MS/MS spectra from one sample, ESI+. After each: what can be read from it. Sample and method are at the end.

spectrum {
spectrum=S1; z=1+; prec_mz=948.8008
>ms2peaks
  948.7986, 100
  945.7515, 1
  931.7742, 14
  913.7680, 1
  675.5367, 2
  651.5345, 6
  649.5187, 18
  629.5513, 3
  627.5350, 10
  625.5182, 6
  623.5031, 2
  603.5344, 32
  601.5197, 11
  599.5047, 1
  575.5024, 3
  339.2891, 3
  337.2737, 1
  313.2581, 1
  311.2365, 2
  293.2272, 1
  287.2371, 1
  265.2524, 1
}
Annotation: Lipid: TG 58:8 (C61H102O6, [M+NH4]+). RT 618 s.
Peak assignments: 948.7986 = C61H106NO6+ (precursor); 931.7742 = C61H103O6+ (loss of NH3); 675.5367 = C45H71O4+; 651.5345 = C43H71O4+; 649.5187 = C43H69O4+; 629.5513 = C41H73O4+; 627.5350 = C41H71O4+; 625.5182 = C41H69O4+; 623.5031 = C41H67O4+; 603.5344 = C39H71O4+; 601.5197 = C39H69O4+; 575.5024 = C37H67O4+; 339.2891 = C21H39O3+; 311.2365 = C22H31O+

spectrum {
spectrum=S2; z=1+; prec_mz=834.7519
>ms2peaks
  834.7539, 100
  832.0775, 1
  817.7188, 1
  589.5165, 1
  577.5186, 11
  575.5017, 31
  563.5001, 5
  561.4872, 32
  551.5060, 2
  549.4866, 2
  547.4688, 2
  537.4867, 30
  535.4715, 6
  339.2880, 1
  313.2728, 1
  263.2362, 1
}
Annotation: Level 3: TG 49:2 | C52H96O6 | [M+NH4]+. Only the total of carbons and double bonds is known. RT 619 s.
Peak assignments: 834.7539 = C52H100NO6+ (precursor); 589.5165 = C38H69O4+; 577.5186 = C37H69O4+; 575.5017 = C37H67O4+; 561.4872 = C36H65O4+; 551.5060 = C35H67O4+; 549.4866 = C35H65O4+; 537.4867 = C34H65O4+; 535.4715 = C34H63O4+

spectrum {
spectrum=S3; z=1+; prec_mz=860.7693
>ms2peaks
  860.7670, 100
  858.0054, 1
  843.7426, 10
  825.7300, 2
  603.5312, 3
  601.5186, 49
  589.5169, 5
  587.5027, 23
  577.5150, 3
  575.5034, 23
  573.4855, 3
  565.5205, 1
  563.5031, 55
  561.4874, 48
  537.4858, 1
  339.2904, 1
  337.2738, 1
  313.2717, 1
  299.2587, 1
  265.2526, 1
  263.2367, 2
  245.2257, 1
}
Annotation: triacylglycerol; TG 51:3; C54H98O6; [M+NH4]+. RT 620 s.
Peak assignments: 860.7670 = C54H102NO6+ (precursor); 843.7426 = C54H99O6+ (loss of NH3); 601.5186 = C39H69O4+; 589.5169 = C38H69O4+; 587.5027 = C38H67O4+; 575.5034 = C37H67O4+; 573.4855 = C37H65O4+; 563.5031 = C36H67O4+; 561.4874 = C36H65O4+

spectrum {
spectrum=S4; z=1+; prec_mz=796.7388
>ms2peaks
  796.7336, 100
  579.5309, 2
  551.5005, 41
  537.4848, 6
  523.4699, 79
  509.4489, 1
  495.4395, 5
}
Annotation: Level 3: TG 46:0 | C49H94O6 | [M+NH4]+. Sum composition; the individual chains are not resolved. RT 622 s.
Peak assignments: 796.7336 = C49H98NO6+ (precursor); 523.4699 = C33H63O4+; 495.4395 = C31H59O4+

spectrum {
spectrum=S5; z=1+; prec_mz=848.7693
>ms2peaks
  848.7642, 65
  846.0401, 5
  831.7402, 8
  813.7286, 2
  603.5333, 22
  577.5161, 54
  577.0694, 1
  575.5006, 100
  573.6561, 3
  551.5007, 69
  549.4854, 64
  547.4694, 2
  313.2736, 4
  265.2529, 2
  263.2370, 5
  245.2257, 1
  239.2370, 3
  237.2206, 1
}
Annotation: [M+NH4]+ of TG 50:2, C53H98O6 (rule-based lipid annotation). Sum composition; the individual chains are not resolved. RT 623 s.
Peak assignments: 848.7642 = C53H102NO6+ (precursor); 831.7402 = C53H99O6+ (loss of NH3); 603.5333 = C39H71O4+; 549.4854 = C35H65O4+; 263.2370 = C18H31O+

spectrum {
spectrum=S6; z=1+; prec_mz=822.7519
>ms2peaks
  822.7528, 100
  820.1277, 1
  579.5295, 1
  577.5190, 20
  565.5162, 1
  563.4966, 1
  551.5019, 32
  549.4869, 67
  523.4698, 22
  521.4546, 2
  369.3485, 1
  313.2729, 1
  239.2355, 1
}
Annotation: [M+NH4]+ of TG 48:1, C51H96O6 (rule-based lipid annotation). RT 625 s.
Peak assignments: 822.7528 = C51H100NO6+ (precursor); 577.5190 = C37H69O4+; 551.5019 = C35H67O4+; 549.4869 = C35H65O4+; 523.4698 = C33H63O4+

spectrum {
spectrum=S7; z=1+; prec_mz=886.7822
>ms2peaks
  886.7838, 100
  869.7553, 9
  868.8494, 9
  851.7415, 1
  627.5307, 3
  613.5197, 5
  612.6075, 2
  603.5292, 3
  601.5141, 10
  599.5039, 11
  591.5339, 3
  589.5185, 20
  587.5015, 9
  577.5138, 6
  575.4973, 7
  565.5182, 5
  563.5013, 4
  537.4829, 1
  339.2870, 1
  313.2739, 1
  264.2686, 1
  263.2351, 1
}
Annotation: [M+NH4]+ of TG 53:4, C56H100O6 (rule-based lipid annotation). RT 625 s.
Peak assignments: 886.7838 = C56H104NO6+ (precursor); 869.7553 = C56H101O6+ (loss of NH3); 613.5197 = C40H69O4+; 612.6075 = C42H78NO+; 599.5039 = C39H67O4+; 591.5339 = C38H71O4+; 589.5185 = C38H69O4+; 587.5015 = C38H67O4+; 565.5182 = C36H69O4+; 563.5013 = C36H67O4+; 313.2739 = C19H37O3+; 264.2686 = C18H34N+

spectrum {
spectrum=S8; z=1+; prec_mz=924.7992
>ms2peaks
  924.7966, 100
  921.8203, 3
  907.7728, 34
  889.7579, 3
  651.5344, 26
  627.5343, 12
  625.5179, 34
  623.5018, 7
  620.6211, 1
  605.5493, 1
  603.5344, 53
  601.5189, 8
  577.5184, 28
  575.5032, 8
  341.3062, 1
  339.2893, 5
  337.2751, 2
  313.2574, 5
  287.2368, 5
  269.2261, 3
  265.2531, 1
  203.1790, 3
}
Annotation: [M+NH4]+ of TG 56:6, C59H102O6 (rule-based lipid annotation). RT 626 s.
Peak assignments: 924.7966 = C59H106NO6+ (precursor); 907.7728 = C59H103O6+ (loss of NH3); 651.5344 = C43H71O4+; 627.5343 = C41H71O4+; 625.5179 = C41H69O4+; 623.5018 = C41H67O4+; 603.5344 = C39H71O4+; 601.5189 = C39H69O4+; 577.5184 = C37H69O4+; 575.5032 = C37H67O4+; 339.2893 = C21H39O3+; 287.2368 = C20H31O+; 269.2261 = C20H29+; 203.1790 = C15H23+

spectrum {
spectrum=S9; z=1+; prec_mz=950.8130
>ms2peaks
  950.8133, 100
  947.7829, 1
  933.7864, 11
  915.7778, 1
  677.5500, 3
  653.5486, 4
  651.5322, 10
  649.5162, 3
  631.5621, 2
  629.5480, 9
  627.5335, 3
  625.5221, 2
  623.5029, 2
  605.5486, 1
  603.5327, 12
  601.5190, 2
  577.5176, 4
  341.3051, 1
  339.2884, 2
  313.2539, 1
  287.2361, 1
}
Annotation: triacylglycerol; TG 58:7; C61H104O6; [M+NH4]+. Sum composition; the individual chains are not resolved. RT 629 s.
Peak assignments: 950.8133 = C61H108NO6+ (precursor); 933.7864 = C61H105O6+ (loss of NH3); 915.7778 = C61H103O5+ (loss of H2O + NH3); 677.5500 = C45H73O4+; 653.5486 = C43H73O4+; 651.5322 = C43H71O4+; 649.5162 = C43H69O4+; 629.5480 = C41H73O4+; 627.5335 = C41H71O4+; 625.5221 = C41H69O4+; 623.5029 = C41H67O4+; 605.5486 = C39H73O4+; 603.5327 = C39H71O4+; 601.5190 = C39H69O4+; 577.5176 = C37H69O4+; 341.3051 = C21H41O3+; 339.2884 = C21H39O3+; 313.2539 = C22H33O+; 287.2361 = C20H31O+

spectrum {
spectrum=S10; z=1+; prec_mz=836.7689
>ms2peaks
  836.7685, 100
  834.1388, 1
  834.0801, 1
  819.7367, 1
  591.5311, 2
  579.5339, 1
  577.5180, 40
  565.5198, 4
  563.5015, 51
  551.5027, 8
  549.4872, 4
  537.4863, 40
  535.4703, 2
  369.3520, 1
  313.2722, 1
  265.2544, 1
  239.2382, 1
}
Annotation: Lipid: TG 49:1 (C52H98O6, [M+NH4]+). RT 630 s.
Peak assignments: 836.7685 = C52H102NO6+ (precursor); 577.5180 = C37H69O4+; 565.5198 = C36H69O4+; 563.5015 = C36H67O4+; 551.5027 = C35H67O4+; 549.4872 = C35H65O4+; 537.4863 = C34H65O4+

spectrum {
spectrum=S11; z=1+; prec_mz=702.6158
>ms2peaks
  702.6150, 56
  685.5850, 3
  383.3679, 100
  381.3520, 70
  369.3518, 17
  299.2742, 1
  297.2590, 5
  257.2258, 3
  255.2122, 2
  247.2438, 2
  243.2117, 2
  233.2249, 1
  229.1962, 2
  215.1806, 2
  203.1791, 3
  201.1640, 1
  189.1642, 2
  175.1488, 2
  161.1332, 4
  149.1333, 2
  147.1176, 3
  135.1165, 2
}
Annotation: SE 28:1/20:5, CCC=CCC=CCC=CCC=CCC=CCCCC(=O)OC1CCC2(C)C(=CCC3C2CCC2(C)C(C(C)CCC(C)C(C)C)CCC32)C1 or a close isomer (C48H76O2, [M+NH4]+). Likely class: Steroids and steroid derivatives. RT 633 s.
Peak assignments: 702.6150 = C48H80NO2+ (precursor); 383.3679 = C28H47+; 381.3520 = C28H45+; 369.3518 = C27H45+; 297.2590 = C22H33+; 161.1332 = C12H17+
Candidates for C48H76O2 [M+NH4]+, with the chance of each: 0.48 SE 28:1/20:5, CCC=CCC=CCC=CCC=CCC=CCCCC(=O)OC1CCC2(C)C(=CCC3C2CCC2(C)C(C(C)CCC(C)C(C)C)CCC32)C1; 0.52 not listed

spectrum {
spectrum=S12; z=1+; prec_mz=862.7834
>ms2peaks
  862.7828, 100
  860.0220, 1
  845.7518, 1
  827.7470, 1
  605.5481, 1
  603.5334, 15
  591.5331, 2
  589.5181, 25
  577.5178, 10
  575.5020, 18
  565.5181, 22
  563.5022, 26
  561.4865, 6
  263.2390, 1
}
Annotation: Level 3: TG 51:2 | C54H100O6 | [M+NH4]+. RT 634 s.
Peak assignments: 862.7828 = C54H104NO6+ (precursor); 605.5481 = C39H73O4+; 603.5334 = C39H71O4+; 591.5331 = C38H71O4+; 589.5181 = C38H69O4+; 577.5178 = C37H69O4+; 575.5020 = C37H67O4+; 565.5181 = C36H69O4+; 563.5022 = C36H67O4+; 561.4865 = C36H65O4+

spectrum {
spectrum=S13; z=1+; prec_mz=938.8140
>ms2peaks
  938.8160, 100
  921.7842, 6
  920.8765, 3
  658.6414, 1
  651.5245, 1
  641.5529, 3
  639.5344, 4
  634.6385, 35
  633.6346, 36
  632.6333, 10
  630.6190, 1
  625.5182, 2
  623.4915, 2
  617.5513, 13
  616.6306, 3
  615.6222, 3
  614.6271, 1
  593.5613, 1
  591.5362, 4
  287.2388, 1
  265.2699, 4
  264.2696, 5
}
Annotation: The ion is C60H108NO6+. Likely class: Glycerolipids. RT 634 s.
Peak assignments: 938.8160 = C60H108NO6+ (precursor); 641.5529 = C42H73O4+; 639.5344 = C42H71O4+; 634.6385 = C46H82+•; 633.6346 = C46H81+; 632.6333 = C42H82NO2+; 625.5182 = C41H69O4+; 617.5513 = C40H73O4+; 591.5362 = C38H71O4+; 264.2696 = C18H34N+

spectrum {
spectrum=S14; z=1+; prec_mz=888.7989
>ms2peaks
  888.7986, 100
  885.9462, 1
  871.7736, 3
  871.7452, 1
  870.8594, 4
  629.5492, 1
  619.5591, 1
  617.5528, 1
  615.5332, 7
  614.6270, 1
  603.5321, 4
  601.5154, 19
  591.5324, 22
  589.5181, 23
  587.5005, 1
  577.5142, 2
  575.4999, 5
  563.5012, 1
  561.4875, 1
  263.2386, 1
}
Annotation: [M+NH4]+ of TG 53:3, C56H102O6 (rule-based lipid annotation). RT 635 s.
Peak assignments: 888.7986 = C56H106NO6+ (precursor); 871.7736 = C56H103O6+ (loss of NH3); 629.5492 = C41H73O4+; 615.5332 = C40H71O4+; 603.5321 = C39H71O4+; 591.5324 = C38H71O4+; 589.5181 = C38H69O4+

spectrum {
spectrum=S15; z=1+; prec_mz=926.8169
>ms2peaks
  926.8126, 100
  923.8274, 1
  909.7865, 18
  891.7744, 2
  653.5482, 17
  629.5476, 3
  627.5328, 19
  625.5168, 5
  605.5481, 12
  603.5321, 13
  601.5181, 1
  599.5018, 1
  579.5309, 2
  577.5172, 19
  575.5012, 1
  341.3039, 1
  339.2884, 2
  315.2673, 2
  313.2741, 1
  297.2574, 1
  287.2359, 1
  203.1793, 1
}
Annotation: [M+NH4]+ of TG 56:5, C59H104O6 (rule-based lipid annotation). Sum composition; the individual chains are not resolved. RT 636 s.
Peak assignments: 926.8126 = C59H108NO6+ (precursor); 909.7865 = C59H105O6+ (loss of NH3); 653.5482 = C43H73O4+; 629.5476 = C41H73O4+; 627.5328 = C41H71O4+; 625.5168 = C41H69O4+; 605.5481 = C39H73O4+; 603.5321 = C39H71O4+; 601.5181 = C39H69O4+; 599.5018 = C39H67O4+; 577.5172 = C37H69O4+; 575.5012 = C37H67O4+; 341.3039 = C21H41O3+; 339.2884 = C21H39O3+; 315.2673 = C22H35O+; 313.2741 = C19H37O3+; 297.2574 = C22H33+; 287.2359 = C20H31O+; 203.1793 = C15H23+

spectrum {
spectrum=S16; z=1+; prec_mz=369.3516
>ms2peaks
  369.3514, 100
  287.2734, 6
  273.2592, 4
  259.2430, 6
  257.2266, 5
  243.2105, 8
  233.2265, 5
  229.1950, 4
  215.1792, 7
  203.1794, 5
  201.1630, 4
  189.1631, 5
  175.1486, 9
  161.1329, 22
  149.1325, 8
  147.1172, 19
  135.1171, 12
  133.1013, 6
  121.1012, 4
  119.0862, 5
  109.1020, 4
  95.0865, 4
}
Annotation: The ion is C27H45+. Likely class: Steroids and steroid derivatives. RT 637 s.
Peak assignments: 369.3514 = C27H45+ (precursor); 287.2734 = C21H35+ (loss of C6H10); 273.2592 = C20H33+ (loss of C7H12); 259.2430 = C19H31+; 257.2266 = C19H29+; 243.2105 = C18H27+; 233.2265 = C17H29+; 229.1950 = C17H25+; 215.1792 = C16H23+; 203.1794 = C15H23+; 201.1630 = C15H21+; 189.1631 = C14H21+; 175.1486 = C13H19+; 161.1329 = C12H17+; 149.1325 = C11H17+; 147.1172 = C11H15+; 135.1171 = C10H15+; 133.1013 = C10H13+; 121.1012 = C9H13+; 119.0862 = C9H11+; 109.1020 = C8H13+; 95.0865 = C7H11+

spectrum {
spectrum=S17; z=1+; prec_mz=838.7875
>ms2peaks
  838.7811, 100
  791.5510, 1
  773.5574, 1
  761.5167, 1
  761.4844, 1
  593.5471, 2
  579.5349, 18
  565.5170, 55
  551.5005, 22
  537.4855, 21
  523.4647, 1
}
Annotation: Level 3: TG 49:0 | C52H100O6 | [M+NH4]+. RT 643 s.
Peak assignments: 838.7811 = C52H104NO6+ (precursor); 579.5349 = C37H71O4+; 565.5170 = C36H69O4+; 537.4855 = C34H65O4+

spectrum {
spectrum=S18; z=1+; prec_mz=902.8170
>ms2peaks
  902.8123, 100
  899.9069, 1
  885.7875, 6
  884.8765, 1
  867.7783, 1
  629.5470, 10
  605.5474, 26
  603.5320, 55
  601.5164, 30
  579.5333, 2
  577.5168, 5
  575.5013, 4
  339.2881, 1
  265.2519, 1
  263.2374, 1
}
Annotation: Lipid: TG 54:3 (C57H104O6, [M+NH4]+). RT 644 s.
Peak assignments: 902.8123 = C57H108NO6+ (precursor); 885.7875 = C57H105O6+ (loss of NH3); 603.5320 = C39H71O4+; 601.5164 = C39H69O4+; 579.5333 = C37H71O4+; 577.5168 = C37H69O4+; 575.5013 = C37H67O4+

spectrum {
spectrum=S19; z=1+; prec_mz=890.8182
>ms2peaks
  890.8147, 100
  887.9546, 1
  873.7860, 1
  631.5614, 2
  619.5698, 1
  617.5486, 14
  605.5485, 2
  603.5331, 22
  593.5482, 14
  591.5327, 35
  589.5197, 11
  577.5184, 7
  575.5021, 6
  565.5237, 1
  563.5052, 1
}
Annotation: triacylglycerol; TG 53:2; C56H104O6; [M+NH4]+. Only the total of carbons and double bonds is known. RT 647 s.
Peak assignments: 890.8147 = C56H108NO6+ (precursor); 617.5486 = C40H73O4+; 605.5485 = C39H73O4+; 603.5331 = C39H71O4+; 593.5482 = C38H73O4+; 591.5327 = C38H71O4+; 589.5197 = C38H69O4+; 577.5184 = C37H69O4+; 575.5021 = C37H67O4+

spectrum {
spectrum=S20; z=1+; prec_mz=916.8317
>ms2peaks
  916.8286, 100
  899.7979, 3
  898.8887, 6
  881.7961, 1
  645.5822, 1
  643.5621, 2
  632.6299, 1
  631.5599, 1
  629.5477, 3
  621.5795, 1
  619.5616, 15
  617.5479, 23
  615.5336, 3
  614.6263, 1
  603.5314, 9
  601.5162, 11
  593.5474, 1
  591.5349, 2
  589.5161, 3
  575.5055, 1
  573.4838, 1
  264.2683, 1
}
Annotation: triacylglycerol; TG 55:3; C58H106O6; [M+NH4]+. RT 648 s.
Peak assignments: 916.8286 = C58H110NO6+ (precursor); 629.5477 = C41H73O4+; 617.5479 = C40H73O4+; 615.5336 = C40H71O4+; 601.5162 = C39H69O4+; 591.5349 = C38H71O4+

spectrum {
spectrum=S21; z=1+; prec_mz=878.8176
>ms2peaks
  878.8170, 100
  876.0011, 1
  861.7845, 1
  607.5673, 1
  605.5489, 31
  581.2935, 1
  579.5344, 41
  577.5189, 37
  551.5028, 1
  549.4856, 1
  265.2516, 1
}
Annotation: [M+NH4]+ of TG 52:1, C55H104O6 (rule-based lipid annotation). RT 654 s.
Peak assignments: 878.8170 = C55H108NO6+ (precursor); 605.5489 = C39H73O4+; 579.5344 = C37H71O4+; 577.5189 = C37H69O4+

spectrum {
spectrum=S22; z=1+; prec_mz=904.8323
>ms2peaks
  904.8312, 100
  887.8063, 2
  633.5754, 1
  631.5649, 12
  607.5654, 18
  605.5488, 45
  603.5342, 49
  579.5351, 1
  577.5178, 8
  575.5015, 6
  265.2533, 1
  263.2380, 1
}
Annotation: Level 3: TG 54:2 | C57H106O6 | [M+NH4]+. RT 654 s.
Peak assignments: 904.8312 = C57H110NO6+ (precursor); 887.8063 = C57H107O6+ (loss of NH3); 631.5649 = C41H75O4+; 607.5654 = C39H75O4+; 605.5488 = C39H73O4+; 603.5342 = C39H71O4+; 577.5178 = C37H69O4+; 575.5015 = C37H67O4+

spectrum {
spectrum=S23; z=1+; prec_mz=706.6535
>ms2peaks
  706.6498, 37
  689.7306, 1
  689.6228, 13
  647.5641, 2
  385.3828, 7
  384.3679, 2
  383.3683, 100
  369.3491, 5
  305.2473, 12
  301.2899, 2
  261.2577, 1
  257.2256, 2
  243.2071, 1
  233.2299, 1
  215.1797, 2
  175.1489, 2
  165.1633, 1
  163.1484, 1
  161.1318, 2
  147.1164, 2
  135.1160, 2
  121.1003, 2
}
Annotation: Ion C48H84NO2+, likely [M+NH4]+ of C48H80O2; structure open. Likely class: Steroids and steroid derivatives. RT 655 s.
Peak assignments: 706.6498 = C48H84NO2+ (precursor); 689.6228 = C48H81O2+ (loss of NH3); 385.3828 = C28H49+; 383.3683 = C28H47+; 305.2473 = C20H33O2+
Candidates for C48H80O2 [M+NH4]+, with the chance of each: 0.45 CCCCCC=CCC=CCCCCCCCCCC(=O)OC1CCC2(C)C(=CCC3C2CCC2(C)C(C(C)C=CC(C)C(C)C)CCC32)C1; 0.03 CCCCCC=CCC=CCC=CCC=CCCCC(=O)OCC(C)C(C)CCC(C)C1CCC2C3CCC4CCCCC4(C)C3CCC12C; 0.52 not listed

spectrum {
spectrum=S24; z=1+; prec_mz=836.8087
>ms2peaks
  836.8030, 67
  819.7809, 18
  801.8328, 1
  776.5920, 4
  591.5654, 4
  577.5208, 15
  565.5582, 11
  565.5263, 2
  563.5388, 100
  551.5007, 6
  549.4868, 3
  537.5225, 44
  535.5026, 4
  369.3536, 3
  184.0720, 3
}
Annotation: Tentative composition C53H106NO5+. RT 658 s.
Peak assignments: 836.8030 = C53H106NO5+ (precursor); 819.7809 = C53H103O5+ (loss of NH3); 565.5582 = C37H73O3+; 563.5388 = C37H71O3+; 537.5225 = C35H69O3+

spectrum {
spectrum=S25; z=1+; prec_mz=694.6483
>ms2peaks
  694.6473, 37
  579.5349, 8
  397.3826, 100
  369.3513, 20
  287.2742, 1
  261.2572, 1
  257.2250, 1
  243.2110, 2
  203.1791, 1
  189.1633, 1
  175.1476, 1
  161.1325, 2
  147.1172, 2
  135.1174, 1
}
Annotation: The ion is C47H84NO2+. Likely class: Steroids and steroid derivatives. RT 661 s.
Peak assignments: 694.6473 = C47H84NO2+ (precursor); 397.3826 = C29H49+; 369.3513 = C27H45+

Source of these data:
Sample origin: Rattus norvegicus
Study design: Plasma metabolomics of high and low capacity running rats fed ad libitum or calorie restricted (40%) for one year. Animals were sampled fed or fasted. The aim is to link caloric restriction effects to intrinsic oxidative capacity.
Genotype: low capacity runner
Method: reversed phase LC-QTOF
Feeding state: Fast
Treatment: ad libitum feeding
Time: 52 weeks of diet
Material: plasma
Project: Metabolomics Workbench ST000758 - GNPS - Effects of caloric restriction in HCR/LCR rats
